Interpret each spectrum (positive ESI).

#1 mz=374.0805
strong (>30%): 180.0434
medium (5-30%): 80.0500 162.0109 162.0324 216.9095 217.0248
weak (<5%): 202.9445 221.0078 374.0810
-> Unassigned.

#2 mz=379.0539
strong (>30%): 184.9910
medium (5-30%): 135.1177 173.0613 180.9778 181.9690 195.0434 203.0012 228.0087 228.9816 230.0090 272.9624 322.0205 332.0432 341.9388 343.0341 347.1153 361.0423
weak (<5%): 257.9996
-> Not annotated.

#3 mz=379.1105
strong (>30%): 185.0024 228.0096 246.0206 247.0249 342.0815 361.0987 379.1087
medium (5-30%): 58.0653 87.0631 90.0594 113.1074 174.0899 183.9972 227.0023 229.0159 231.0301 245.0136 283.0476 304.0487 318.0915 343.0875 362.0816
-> Formula C14H15FN8O2S ([M+H]+), rings plus double bonds: 11. No structure assigned.
Annotated peaks: 58.0653: C3H8N+; 113.1074: C6H13N2+; 304.0487: C10H8N8O2S+•; 342.0815: C14H11FN8S+•; 361.0987: C14H14FN8OS+ (H2O lost); 362.0816: C14H13FN7O2S+ (NH3 lost); 379.1087: C14H16FN8O2S+ precursor
